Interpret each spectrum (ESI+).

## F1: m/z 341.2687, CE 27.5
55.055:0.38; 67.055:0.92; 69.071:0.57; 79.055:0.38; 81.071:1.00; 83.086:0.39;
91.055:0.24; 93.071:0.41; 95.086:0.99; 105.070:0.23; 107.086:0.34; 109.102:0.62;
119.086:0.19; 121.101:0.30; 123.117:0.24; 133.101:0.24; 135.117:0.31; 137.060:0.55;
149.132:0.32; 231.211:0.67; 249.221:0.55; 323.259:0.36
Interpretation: The ion is C20H37O4+.
Peak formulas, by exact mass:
m/z 323.259 C20H35O3+ loss of H2O
m/z 249.221 C17H29O+ loss of C3H8O3
m/z 231.211 C17H27+
m/z 149.132 C11H17+
m/z 137.060 C8H9O2+
m/z 135.117 C10H15+
m/z 133.101 C10H13+
m/z 123.117 C9H15+
m/z 121.101 C9H13+
m/z 119.086 C9H11+
m/z 109.102 C8H13+
m/z 107.086 C8H11+
m/z 105.070 C8H9+
m/z 95.086 C7H11+
m/z 93.071 C7H9+
m/z 91.055 C7H7+
m/z 83.086 C6H11+
m/z 81.071 C6H9+
m/z 79.055 C6H7+
m/z 69.071 C5H9+
m/z 67.055 C5H7+
m/z 55.055 C4H7+

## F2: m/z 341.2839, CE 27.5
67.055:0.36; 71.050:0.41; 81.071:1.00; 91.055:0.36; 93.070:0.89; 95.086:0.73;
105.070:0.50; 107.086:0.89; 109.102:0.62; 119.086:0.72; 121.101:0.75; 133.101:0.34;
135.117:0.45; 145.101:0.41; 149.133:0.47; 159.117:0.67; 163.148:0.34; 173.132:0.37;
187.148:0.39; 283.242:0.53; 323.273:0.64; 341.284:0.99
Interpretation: The ion is C24H37O+.
Peak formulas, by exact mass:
m/z 341.284 precursor
m/z 187.148 C14H19+
m/z 173.132 C13H17+
m/z 163.148 C12H19+
m/z 159.117 C12H15+
m/z 149.133 C11H17+
m/z 145.101 C11H13+
m/z 135.117 C10H15+
m/z 133.101 C10H13+
m/z 121.101 C9H13+
m/z 119.086 C9H11+
m/z 109.102 C8H13+
m/z 107.086 C8H11+
m/z 105.070 C8H9+
m/z 95.086 C7H11+
m/z 93.070 C7H9+
m/z 91.055 C7H7+
m/z 81.071 C6H9+
m/z 71.050 C4H7O+
m/z 67.055 C5H7+

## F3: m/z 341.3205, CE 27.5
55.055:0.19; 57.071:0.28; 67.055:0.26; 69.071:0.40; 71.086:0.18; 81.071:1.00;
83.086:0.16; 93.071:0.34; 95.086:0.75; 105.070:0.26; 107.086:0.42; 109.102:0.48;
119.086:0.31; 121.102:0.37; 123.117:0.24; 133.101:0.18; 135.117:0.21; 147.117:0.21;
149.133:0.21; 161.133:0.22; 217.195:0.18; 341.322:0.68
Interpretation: The ion is C25H41+.
Peak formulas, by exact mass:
m/z 341.322 precursor
m/z 217.195 C16H25+
m/z 161.133 C12H17+
m/z 149.133 C11H17+
m/z 147.117 C11H15+
m/z 135.117 C10H15+
m/z 133.101 C10H13+
m/z 123.117 C9H15+
m/z 121.102 C9H13+
m/z 119.086 C9H11+
m/z 109.102 C8H13+
m/z 107.086 C8H11+
m/z 105.070 C8H9+
m/z 95.086 C7H11+
m/z 93.071 C7H9+
m/z 83.086 C6H11+
m/z 81.071 C6H9+
m/z 71.086 C5H11+
m/z 69.071 C5H9+
m/z 67.055 C5H7+
m/z 57.071 C4H9+
m/z 55.055 C4H7+

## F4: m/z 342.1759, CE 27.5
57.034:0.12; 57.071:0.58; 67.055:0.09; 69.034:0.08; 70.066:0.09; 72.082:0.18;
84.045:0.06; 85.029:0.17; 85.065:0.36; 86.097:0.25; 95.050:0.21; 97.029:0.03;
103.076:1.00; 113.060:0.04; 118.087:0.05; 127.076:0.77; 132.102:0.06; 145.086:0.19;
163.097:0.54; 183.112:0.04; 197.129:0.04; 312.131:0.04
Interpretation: The ion is C13H28NO9+. Class: Fatty Acyls.
Peak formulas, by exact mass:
m/z 163.097 C7H15O4+
m/z 145.086 C7H13O3+
m/z 127.076 C7H11O2+
m/z 113.060 C6H9O2+
m/z 103.076 C5H11O2+
m/z 95.050 C6H7O+
m/z 85.065 C5H9O+
m/z 85.029 C4H5O2+
m/z 69.034 C4H5O+
m/z 67.055 C5H7+
m/z 57.071 C4H9+
m/z 57.034 C3H5O+

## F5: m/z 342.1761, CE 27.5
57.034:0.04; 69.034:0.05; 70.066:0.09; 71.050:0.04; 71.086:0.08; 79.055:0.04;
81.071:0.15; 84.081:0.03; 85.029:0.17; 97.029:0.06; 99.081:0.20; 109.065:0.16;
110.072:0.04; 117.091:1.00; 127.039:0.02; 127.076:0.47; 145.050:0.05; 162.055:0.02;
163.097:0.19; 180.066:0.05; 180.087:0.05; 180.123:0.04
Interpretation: C13H28NO9+; most likely C13H24O9 as [M+NH4]+. No structure assigned. Class: Fatty Acyls.
Peak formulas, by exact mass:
m/z 180.087 C6H14NO5+
m/z 180.066 C9H10NO3+
m/z 163.097 C7H15O4+
m/z 145.050 C6H9O4+
m/z 127.076 C7H11O2+
m/z 117.091 C6H13O2+
m/z 109.065 C7H9O+
m/z 99.081 C6H11O+
m/z 97.029 C5H5O2+
m/z 85.029 C4H5O2+
m/z 81.071 C6H9+
m/z 71.086 C5H11+
m/z 71.050 C4H7O+
m/z 69.034 C4H5O+
m/z 57.034 C3H5O+

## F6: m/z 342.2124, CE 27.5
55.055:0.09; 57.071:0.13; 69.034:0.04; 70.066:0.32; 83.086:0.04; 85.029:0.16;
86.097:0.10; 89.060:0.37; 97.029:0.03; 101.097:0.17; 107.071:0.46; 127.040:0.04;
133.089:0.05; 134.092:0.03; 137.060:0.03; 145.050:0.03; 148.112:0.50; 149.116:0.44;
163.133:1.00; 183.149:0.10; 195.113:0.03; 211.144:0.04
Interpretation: The ion is C14H32NO8+. Class: Organooxygen compounds.
Peak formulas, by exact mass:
m/z 163.133 C8H19O3+
m/z 127.040 C6H7O3+
m/z 107.071 C4H11O3+
m/z 101.097 C6H13O+
m/z 89.060 C4H9O2+
m/z 85.029 C4H5O2+
m/z 69.034 C4H5O+
m/z 57.071 C4H9+
m/z 55.055 C4H7+

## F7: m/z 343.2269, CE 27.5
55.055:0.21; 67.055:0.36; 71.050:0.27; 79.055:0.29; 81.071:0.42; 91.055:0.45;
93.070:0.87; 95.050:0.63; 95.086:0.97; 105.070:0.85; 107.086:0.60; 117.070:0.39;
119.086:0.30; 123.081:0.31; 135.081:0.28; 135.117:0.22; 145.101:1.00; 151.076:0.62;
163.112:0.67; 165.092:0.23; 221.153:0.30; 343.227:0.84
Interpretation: The ion is C22H31O3+.
Peak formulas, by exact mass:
m/z 343.227 precursor
m/z 221.153 C14H21O2+
m/z 165.092 C10H13O2+
m/z 163.112 C11H15O+
m/z 151.076 C9H11O2+
m/z 145.101 C11H13+
m/z 135.117 C10H15+
m/z 135.081 C9H11O+
m/z 123.081 C8H11O+
m/z 119.086 C9H11+
m/z 117.070 C9H9+
m/z 107.086 C8H11+
m/z 105.070 C8H9+
m/z 95.086 C7H11+
m/z 95.050 C6H7O+
m/z 93.070 C7H9+
m/z 91.055 C7H7+
m/z 81.071 C6H9+
m/z 79.055 C6H7+
m/z 71.050 C4H7O+
m/z 67.055 C5H7+
m/z 55.055 C4H7+

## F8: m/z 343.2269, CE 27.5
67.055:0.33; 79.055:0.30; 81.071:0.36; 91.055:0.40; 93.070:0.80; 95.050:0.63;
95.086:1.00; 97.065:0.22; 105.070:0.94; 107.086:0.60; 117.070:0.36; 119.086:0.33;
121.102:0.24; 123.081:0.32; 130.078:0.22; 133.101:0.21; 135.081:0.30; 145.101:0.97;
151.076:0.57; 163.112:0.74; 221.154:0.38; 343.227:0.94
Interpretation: The ion is C22H31O3+.
Peak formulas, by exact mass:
m/z 343.227 precursor
m/z 221.154 C14H21O2+
m/z 163.112 C11H15O+
m/z 151.076 C9H11O2+
m/z 145.101 C11H13+
m/z 135.081 C9H11O+
m/z 133.101 C10H13+
m/z 130.078 C10H10+•
m/z 123.081 C8H11O+
m/z 121.102 C9H13+
m/z 119.086 C9H11+
m/z 117.070 C9H9+
m/z 107.086 C8H11+
m/z 105.070 C8H9+
m/z 97.065 C6H9O+
m/z 95.086 C7H11+
m/z 95.050 C6H7O+
m/z 93.070 C7H9+
m/z 91.055 C7H7+
m/z 81.071 C6H9+
m/z 79.055 C6H7+
m/z 67.055 C5H7+

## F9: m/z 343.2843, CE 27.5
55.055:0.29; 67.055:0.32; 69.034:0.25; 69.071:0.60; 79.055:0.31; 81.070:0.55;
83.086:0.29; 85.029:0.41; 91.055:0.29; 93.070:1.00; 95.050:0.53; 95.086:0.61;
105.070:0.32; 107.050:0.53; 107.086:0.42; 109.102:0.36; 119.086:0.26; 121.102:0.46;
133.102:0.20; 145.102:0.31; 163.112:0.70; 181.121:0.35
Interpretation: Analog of FA 20:3;O2; mass difference +4.0313, +H4. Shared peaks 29, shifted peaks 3. That gives C20H38O4 ([M+H]+). The formula is firmer than the structure.
Peak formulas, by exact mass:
m/z 145.102 C11H13+
m/z 133.102 C10H13+
m/z 121.102 C9H13+
m/z 119.086 C9H11+
m/z 109.102 C8H13+
m/z 107.086 C8H11+
m/z 105.070 C8H9+
m/z 95.086 C7H11+
m/z 95.050 C6H7O+
m/z 93.070 C7H9+
m/z 91.055 C7H7+
m/z 85.029 C4H5O2+
m/z 83.086 C6H11+
m/z 81.070 C6H9+
m/z 79.055 C6H7+
m/z 69.071 C5H9+
m/z 67.055 C5H7+
m/z 55.055 C4H7+

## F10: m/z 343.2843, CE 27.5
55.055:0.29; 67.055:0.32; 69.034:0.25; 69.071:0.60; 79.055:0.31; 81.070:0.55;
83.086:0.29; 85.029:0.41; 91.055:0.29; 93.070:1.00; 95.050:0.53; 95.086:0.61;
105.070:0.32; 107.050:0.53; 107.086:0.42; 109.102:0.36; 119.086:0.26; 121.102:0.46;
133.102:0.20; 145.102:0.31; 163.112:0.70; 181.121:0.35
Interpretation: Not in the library, but it fragments like FA 20:3;O2 offset by +4.0313 = +H4. (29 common, 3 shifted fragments) Ion C20H39O4+, neutral C20H38O4. The link is tentative.
Peak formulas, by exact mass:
m/z 145.102 C11H13+
m/z 133.102 C10H13+
m/z 121.102 C9H13+
m/z 119.086 C9H11+
m/z 109.102 C8H13+
m/z 107.086 C8H11+
m/z 105.070 C8H9+
m/z 95.086 C7H11+
m/z 95.050 C6H7O+
m/z 93.070 C7H9+
m/z 91.055 C7H7+
m/z 85.029 C4H5O2+
m/z 83.086 C6H11+
m/z 81.070 C6H9+
m/z 79.055 C6H7+
m/z 69.071 C5H9+
m/z 67.055 C5H7+
m/z 55.055 C4H7+

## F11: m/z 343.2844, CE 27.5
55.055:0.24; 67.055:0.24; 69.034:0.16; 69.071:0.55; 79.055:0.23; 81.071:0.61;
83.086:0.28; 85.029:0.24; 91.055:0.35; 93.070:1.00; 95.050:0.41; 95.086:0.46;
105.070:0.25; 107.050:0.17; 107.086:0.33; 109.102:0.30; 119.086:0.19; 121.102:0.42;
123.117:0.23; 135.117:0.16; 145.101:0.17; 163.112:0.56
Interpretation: C20H39O4+; most likely C20H38O4 as [M+H]+. No structure assigned.
Peak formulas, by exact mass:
m/z 163.112 C11H15O+
m/z 145.101 C11H13+
m/z 135.117 C10H15+
m/z 123.117 C9H15+
m/z 121.102 C9H13+
m/z 119.086 C9H11+
m/z 109.102 C8H13+
m/z 107.086 C8H11+
m/z 107.050 C7H7O+
m/z 105.070 C8H9+
m/z 95.086 C7H11+
m/z 95.050 C6H7O+
m/z 93.070 C7H9+
m/z 91.055 C7H7+
m/z 85.029 C4H5O2+
m/z 83.086 C6H11+
m/z 81.071 C6H9+
m/z 79.055 C6H7+
m/z 69.071 C5H9+
m/z 69.034 C4H5O+
m/z 67.055 C5H7+
m/z 55.055 C4H7+

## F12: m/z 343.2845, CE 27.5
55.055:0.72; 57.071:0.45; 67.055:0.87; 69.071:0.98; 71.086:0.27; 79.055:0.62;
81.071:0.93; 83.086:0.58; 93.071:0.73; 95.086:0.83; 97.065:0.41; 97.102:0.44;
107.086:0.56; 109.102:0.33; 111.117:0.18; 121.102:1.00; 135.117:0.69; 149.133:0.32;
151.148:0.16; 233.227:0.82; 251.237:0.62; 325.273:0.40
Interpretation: [M+H]+ of MG 17:1, C20H38O4.
Peak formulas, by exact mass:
m/z 251.237 C17H31O+ loss of C3H8O3
m/z 233.227 C17H29+
m/z 151.148 C11H19+
m/z 149.133 C11H17+
m/z 135.117 C10H15+
m/z 121.102 C9H13+
m/z 111.117 C8H15+
m/z 109.102 C8H13+
m/z 107.086 C8H11+
m/z 97.102 C7H13+
m/z 97.065 C6H9O+
m/z 95.086 C7H11+
m/z 93.071 C7H9+
m/z 83.086 C6H11+
m/z 81.071 C6H9+
m/z 79.055 C6H7+
m/z 71.086 C5H11+
m/z 69.071 C5H9+
m/z 67.055 C5H7+
m/z 57.071 C4H9+
m/z 55.055 C4H7+

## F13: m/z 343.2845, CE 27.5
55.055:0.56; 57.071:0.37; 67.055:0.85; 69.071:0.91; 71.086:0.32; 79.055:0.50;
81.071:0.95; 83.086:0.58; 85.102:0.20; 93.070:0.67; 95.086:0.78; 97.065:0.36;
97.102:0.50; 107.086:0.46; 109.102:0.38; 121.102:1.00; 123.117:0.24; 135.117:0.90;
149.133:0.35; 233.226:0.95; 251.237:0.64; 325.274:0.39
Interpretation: [M+H]+ of MG 17:1, C20H38O4.
Peak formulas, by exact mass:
m/z 325.274 C20H37O3+ loss of H2O
m/z 251.237 C17H31O+ loss of C3H8O3
m/z 233.226 C17H29+
m/z 149.133 C11H17+
m/z 135.117 C10H15+
m/z 123.117 C9H15+
m/z 121.102 C9H13+
m/z 109.102 C8H13+
m/z 107.086 C8H11+
m/z 97.102 C7H13+
m/z 97.065 C6H9O+
m/z 95.086 C7H11+
m/z 93.070 C7H9+
m/z 85.102 C6H13+
m/z 83.086 C6H11+
m/z 81.071 C6H9+
m/z 79.055 C6H7+
m/z 71.086 C5H11+
m/z 69.071 C5H9+
m/z 67.055 C5H7+
m/z 57.071 C4H9+
m/z 55.055 C4H7+

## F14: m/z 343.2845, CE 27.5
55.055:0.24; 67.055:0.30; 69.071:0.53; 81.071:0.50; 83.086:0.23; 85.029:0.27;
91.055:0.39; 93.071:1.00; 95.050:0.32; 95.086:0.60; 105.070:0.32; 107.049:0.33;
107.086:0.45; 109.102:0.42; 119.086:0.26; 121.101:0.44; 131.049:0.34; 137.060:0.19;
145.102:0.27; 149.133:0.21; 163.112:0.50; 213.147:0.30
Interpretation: C20H39O4+; most likely C20H38O4 as [M+H]+. No structure assigned.
Peak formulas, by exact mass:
m/z 163.112 C11H15O+
m/z 149.133 C11H17+
m/z 145.102 C11H13+
m/z 137.060 C8H9O2+
m/z 121.101 C9H13+
m/z 119.086 C9H11+
m/z 109.102 C8H13+
m/z 107.086 C8H11+
m/z 107.049 C7H7O+
m/z 105.070 C8H9+
m/z 95.086 C7H11+
m/z 95.050 C6H7O+
m/z 93.071 C7H9+
m/z 91.055 C7H7+
m/z 85.029 C4H5O2+
m/z 83.086 C6H11+
m/z 81.071 C6H9+
m/z 69.071 C5H9+
m/z 67.055 C5H7+
m/z 55.055 C4H7+

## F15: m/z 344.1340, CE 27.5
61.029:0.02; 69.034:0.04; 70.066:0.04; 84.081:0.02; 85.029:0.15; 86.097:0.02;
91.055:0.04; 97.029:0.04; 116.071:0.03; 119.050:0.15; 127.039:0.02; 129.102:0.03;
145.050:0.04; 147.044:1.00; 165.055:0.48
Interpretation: C15H22NO8+; most likely C15H18O8 as [M+NH4]+. No structure assigned. Class: Organooxygen compounds.
Candidates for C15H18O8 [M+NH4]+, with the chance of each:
O=C(O)C=Cc1ccc(OC2OC(CO)C(O)C(O)C2O)cc1 30%
Coumaroyl Hexoside, O=C(C=Cc1ccc(O)cc1)OC1OC(CO)C(O)C(O)C1O 8%
O=C(O)C=Cc1ccccc1OC1OC(CO)C(O)C(O)C1O 5%
none of these 57%
Peak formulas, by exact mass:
m/z 165.055 C9H9O3+
m/z 147.044 C9H7O2+
m/z 119.050 C8H7O+
m/z 91.055 C7H7+
m/z 85.029 C4H5O2+

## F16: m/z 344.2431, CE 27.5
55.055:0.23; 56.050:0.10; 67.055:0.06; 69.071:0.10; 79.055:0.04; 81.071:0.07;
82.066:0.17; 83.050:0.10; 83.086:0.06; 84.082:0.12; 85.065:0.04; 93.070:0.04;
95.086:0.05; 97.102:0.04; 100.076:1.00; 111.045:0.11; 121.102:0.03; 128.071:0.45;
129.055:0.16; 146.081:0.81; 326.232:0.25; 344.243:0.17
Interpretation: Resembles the [M+H]+ spectrum of 3-hydroxylauroyl threonine (CCCCCCCCCC(O)CC(=O)NC(C(=O)O)C(C)O, m/z 318.2275); the precursor differs by +C2H2. (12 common, 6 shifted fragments) Likely C18H33NO5, observed as [M+H]+. Most simply C2H2 more (two carbons and a double bond), position undetermined. The formula is firmer than the structure.
Peak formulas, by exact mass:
m/z 344.243 precursor
m/z 146.081 C6H12NO3+
m/z 128.071 C6H10NO2+
m/z 121.102 C9H13+
m/z 100.076 C5H10NO+
m/z 97.102 C7H13+
m/z 95.086 C7H11+
m/z 93.070 C7H9+
m/z 85.065 C5H9O+
m/z 83.086 C6H11+
m/z 82.066 C5H8N+
m/z 81.071 C6H9+
m/z 79.055 C6H7+
m/z 69.071 C5H9+
m/z 67.055 C5H7+
m/z 56.050 C3H6N+
m/z 55.055 C4H7+

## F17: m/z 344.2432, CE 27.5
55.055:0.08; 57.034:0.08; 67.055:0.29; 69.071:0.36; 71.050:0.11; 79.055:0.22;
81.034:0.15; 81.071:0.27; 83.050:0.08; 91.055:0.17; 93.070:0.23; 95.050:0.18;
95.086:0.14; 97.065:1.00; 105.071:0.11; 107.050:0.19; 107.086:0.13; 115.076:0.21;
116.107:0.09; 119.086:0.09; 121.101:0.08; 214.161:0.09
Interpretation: C18H34NO5+; most likely C18H30O5 as [M+NH4]+. No structure assigned.
Peak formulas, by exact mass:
m/z 121.101 C9H13+
m/z 119.086 C9H11+
m/z 115.076 C6H11O2+
m/z 107.086 C8H11+
m/z 107.050 C7H7O+
m/z 105.071 C8H9+
m/z 97.065 C6H9O+
m/z 95.086 C7H11+
m/z 95.050 C6H7O+
m/z 93.070 C7H9+
m/z 91.055 C7H7+
m/z 83.050 C5H7O+
m/z 81.071 C6H9+
m/z 81.034 C5H5O+
m/z 79.055 C6H7+
m/z 71.050 C4H7O+
m/z 69.071 C5H9+
m/z 67.055 C5H7+
m/z 57.034 C3H5O+
m/z 55.055 C4H7+

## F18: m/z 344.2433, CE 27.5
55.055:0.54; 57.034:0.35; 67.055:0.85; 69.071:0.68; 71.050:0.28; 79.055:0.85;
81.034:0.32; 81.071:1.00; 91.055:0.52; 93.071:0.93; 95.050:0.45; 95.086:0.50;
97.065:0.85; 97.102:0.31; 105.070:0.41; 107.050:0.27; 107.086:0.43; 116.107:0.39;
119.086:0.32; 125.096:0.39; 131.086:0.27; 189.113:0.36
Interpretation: The ion is C18H34NO5+.
Peak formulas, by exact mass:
m/z 189.113 C9H17O4+
m/z 131.086 C10H11+
m/z 125.096 C8H13O+
m/z 119.086 C9H11+
m/z 107.086 C8H11+
m/z 107.050 C7H7O+
m/z 105.070 C8H9+
m/z 97.102 C7H13+
m/z 97.065 C6H9O+
m/z 95.086 C7H11+
m/z 95.050 C6H7O+
m/z 93.071 C7H9+
m/z 91.055 C7H7+
m/z 81.071 C6H9+
m/z 81.034 C5H5O+
m/z 79.055 C6H7+
m/z 71.050 C4H7O+
m/z 69.071 C5H9+
m/z 67.055 C5H7+
m/z 57.034 C3H5O+
m/z 55.055 C4H7+

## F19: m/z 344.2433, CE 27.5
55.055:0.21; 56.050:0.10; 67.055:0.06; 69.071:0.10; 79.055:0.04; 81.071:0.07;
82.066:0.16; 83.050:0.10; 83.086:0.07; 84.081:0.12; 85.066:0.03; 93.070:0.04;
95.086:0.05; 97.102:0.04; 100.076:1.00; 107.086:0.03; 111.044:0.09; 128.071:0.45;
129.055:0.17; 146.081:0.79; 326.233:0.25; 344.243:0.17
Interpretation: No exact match. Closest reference: 3-hydroxylauroyl homoserine, CCCCCCCCCC(O)CC(=O)NC(CCO)C(=O)O ([M+H]+ 318.2275), shifted by +26.0157 (+C2H2). 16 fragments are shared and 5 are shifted. That gives C18H33NO5 ([M+H]+). Suggests C2H2 more (two carbons and a double bond). The formula is firmer than the structure.
Peak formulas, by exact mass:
m/z 344.243 precursor
m/z 326.233 C18H32NO4+ loss of H2O
m/z 146.081 C6H12NO3+
m/z 128.071 C6H10NO2+
m/z 111.044 C6H7O2+
m/z 107.086 C8H11+
m/z 100.076 C5H10NO+
m/z 97.102 C7H13+
m/z 95.086 C7H11+
m/z 93.070 C7H9+
m/z 85.066 C5H9O+
m/z 83.086 C6H11+
m/z 82.066 C5H8N+
m/z 81.071 C6H9+
m/z 79.055 C6H7+
m/z 69.071 C5H9+
m/z 67.055 C5H7+
m/z 56.050 C3H6N+
m/z 55.055 C4H7+

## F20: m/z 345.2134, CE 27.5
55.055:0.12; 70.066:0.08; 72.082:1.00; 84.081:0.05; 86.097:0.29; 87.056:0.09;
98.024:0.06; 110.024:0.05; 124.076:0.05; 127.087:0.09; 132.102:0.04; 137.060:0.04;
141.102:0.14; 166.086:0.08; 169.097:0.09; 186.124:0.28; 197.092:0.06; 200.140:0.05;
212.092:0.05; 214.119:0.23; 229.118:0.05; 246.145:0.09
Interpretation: C15H29N4O5+; most likely C15H28N4O5 as [M+H]+. No structure assigned.
Candidates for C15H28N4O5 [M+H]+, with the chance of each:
Val-Asn-Ile, CCC(C)C(NC(=O)C(CC(N)=O)NC(=O)C(N)C(C)C)C(=O)O 17%
Val-Asn-Leu, CC(C)CC(NC(=O)C(CC(N)=O)NC(=O)C(N)C(C)C)C(=O)O 14%
none of these 69%
Peak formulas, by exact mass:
m/z 229.118 C10H17N2O4+
m/z 214.119 C9H16N3O3+
m/z 212.092 C10H14NO4+
m/z 200.140 C9H18N3O2+
m/z 197.092 C9H13N2O3+
m/z 186.124 C8H16N3O2+
m/z 169.097 C8H13N2O2+
m/z 166.086 C9H12NO2+
m/z 141.102 C7H13N2O+
m/z 127.087 C6H11N2O+
m/z 124.076 C7H10NO+
m/z 110.024 C5H4NO2+
m/z 98.024 C4H4NO2+
m/z 87.056 C3H7N2O+
m/z 86.097 C5H12N+
m/z 84.081 C5H10N+
m/z 72.082 C4H10N+
m/z 70.066 C4H8N+
m/z 55.055 C4H7+

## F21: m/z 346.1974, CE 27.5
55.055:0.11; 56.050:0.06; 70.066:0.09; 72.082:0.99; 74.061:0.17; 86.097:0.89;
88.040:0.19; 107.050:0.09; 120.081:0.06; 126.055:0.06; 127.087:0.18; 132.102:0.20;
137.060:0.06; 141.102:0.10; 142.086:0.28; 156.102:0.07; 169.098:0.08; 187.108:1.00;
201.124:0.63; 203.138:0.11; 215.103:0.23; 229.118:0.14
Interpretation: C15H28N3O6+; most likely C15H27N3O6 as [M+H]+. No structure assigned. Class: Polypeptides.
Candidates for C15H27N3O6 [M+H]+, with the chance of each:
Val-Asp-Ile, CCC(C)C(NC(=O)C(CC(=O)O)NC(=O)C(N)C(C)C)C(=O)O 9%
Val-Asp-Leu, CC(C)CC(NC(=O)C(CC(=O)O)NC(=O)C(N)C(C)C)C(=O)O 7%
none of these 84%
Peak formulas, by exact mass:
m/z 215.103 C9H15N2O4+
m/z 201.124 C9H17N2O3+
m/z 187.108 C8H15N2O3+
m/z 169.098 C8H13N2O2+
m/z 156.102 C8H14NO2+
m/z 142.086 C7H12NO2+
m/z 141.102 C7H13N2O+
m/z 137.060 C8H9O2+
m/z 132.102 C6H14NO2+
m/z 127.087 C6H11N2O+
m/z 126.055 C6H8NO2+
m/z 120.081 C8H10N+
m/z 107.050 C7H7O+
m/z 88.040 C3H6NO2+
m/z 86.097 C5H12N+
m/z 74.061 C3H8NO+
m/z 72.082 C4H10N+
m/z 70.066 C4H8N+
m/z 56.050 C3H6N+
m/z 55.055 C4H7+

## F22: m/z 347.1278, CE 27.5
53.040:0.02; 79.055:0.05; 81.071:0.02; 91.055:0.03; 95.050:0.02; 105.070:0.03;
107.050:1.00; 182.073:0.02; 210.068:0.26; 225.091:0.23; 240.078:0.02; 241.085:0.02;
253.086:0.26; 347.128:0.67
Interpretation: Best ion formula, uncertain: C22H19O4+.
Peak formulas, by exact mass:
m/z 347.128 precursor
m/z 253.086 C16H13O3+ loss of C6H6O
m/z 225.091 C15H13O2+
m/z 210.068 C14H10O2+•
m/z 107.050 C7H7O+
m/z 79.055 C6H7+

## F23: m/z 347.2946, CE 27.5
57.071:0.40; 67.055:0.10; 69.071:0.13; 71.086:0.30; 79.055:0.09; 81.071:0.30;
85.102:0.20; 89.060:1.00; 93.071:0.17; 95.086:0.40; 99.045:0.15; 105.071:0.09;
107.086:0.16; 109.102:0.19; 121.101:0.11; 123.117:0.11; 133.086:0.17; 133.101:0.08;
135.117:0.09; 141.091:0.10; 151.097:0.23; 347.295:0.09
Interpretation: The ion is C23H39O2+.
Peak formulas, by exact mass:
m/z 347.295 precursor
m/z 141.091 C8H13O2+
m/z 135.117 C10H15+
m/z 133.101 C10H13+
m/z 123.117 C9H15+
m/z 121.101 C9H13+
m/z 109.102 C8H13+
m/z 107.086 C8H11+
m/z 105.071 C8H9+
m/z 99.045 C5H7O2+
m/z 95.086 C7H11+
m/z 93.071 C7H9+
m/z 85.102 C6H13+
m/z 81.071 C6H9+
m/z 79.055 C6H7+
m/z 71.086 C5H11+
m/z 69.071 C5H9+
m/z 67.055 C5H7+
m/z 57.071 C4H9+

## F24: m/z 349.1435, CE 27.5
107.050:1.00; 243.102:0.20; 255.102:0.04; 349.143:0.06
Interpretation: The ion is C22H21O4+.
Peak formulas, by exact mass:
m/z 349.143 precursor
m/z 243.102 C15H15O3+
m/z 107.050 C7H7O+

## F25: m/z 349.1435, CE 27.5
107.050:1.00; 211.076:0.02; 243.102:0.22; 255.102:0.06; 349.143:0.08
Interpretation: The ion is C22H21O4+.
Peak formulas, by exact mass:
m/z 349.143 precursor
m/z 255.102 C16H15O3+ loss of C6H6O
m/z 243.102 C15H15O3+
m/z 107.050 C7H7O+

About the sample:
Source given for the study: Bletilla striata
MS platform: Q Exactive
Data set: Reference metabolome of Bletilla striata, several tissues, redundant spectra removed
